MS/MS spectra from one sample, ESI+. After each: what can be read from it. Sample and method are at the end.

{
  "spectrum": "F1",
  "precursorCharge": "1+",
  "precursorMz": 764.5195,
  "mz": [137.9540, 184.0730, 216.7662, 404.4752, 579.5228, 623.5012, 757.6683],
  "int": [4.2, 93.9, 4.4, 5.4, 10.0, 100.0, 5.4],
  "ann": ["", "C5H15NO4P+", "", "", "", "C41H67O4+ loss of C2H8NO4P", ""]
}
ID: The ion is C43H75NO8P+. Confidence 1.00.

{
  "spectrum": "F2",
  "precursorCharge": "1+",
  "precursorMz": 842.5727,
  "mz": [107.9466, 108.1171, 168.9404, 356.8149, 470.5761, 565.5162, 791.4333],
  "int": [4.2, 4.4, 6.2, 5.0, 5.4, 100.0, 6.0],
  "ann": ["", "", "", "", "", "C36H69O4+", ""]
}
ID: Lipid: PI 33:0 (C42H81O13P, [M+NH4]+).

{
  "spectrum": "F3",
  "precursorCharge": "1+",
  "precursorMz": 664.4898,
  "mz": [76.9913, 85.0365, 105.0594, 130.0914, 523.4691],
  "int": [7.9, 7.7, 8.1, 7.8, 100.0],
  "ann": ["", "", "", "", "C33H63O4+ loss of C2H8NO4P"]
}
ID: phosphatidylethanolamine; PE 30:0; C35H70NO8P; [M+H]+.

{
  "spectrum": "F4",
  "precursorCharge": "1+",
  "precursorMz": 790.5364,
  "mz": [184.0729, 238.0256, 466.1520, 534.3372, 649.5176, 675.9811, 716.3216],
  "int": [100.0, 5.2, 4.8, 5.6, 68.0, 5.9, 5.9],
  "ann": ["C5H15NO4P+", "C10H9NO4P+", "", "", "C43H69O4+ loss of C2H8NO4P", "", ""]
}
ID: The ion is C45H77NO8P+. Confidence 0.90.

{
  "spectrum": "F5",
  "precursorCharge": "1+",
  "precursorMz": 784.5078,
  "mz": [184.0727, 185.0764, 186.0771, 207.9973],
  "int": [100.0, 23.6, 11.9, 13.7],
  "ann": ["", "", "", "C3H8NNaO6P+"]
}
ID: The ion is C40H76NNaO10P+. This ion alone may not settle the call. Confidence 0.95.

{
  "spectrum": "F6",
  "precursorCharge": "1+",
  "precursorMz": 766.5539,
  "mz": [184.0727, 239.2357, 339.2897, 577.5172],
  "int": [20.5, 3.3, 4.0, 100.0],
  "ann": ["C5H15NO4P+", "", "C21H39O3+", "C37H69O4+ loss of C3H12NO6P"]
}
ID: The ion is C40H81NO10P+. Confidence 0.94.

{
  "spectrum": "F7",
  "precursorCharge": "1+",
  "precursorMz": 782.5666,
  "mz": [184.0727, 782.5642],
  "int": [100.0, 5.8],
  "ann": ["C5H15NO4P+", "C44H81NO8P+ (precursor)"]
}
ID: Likely formula C44H80NO8P ([M+H]+, ion C44H81NO8P+). Class: Glycerophospholipids. Confidence 0.92.

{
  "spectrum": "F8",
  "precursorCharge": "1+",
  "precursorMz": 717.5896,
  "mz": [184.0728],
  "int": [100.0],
  "ann": ["C5H15NO4P+"]
}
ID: Likely formula C40H81N2O6P ([M+H]+, ion C40H82N2O6P+). Confidence 0.99.

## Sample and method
Organism or sample type: Homo sapiens
Mass spectrometer: Thermo Q Exactive Orbitrap
Run details: material: prostate cancer cells; strain: CWR22res; extract: butanol-methanol 1:1; genotype: empty vector control; condition: CWR22res_EV; chromatography: Reversed phase; Acquity CSH C18 (100 x 2.1mm, 1.7um)
Data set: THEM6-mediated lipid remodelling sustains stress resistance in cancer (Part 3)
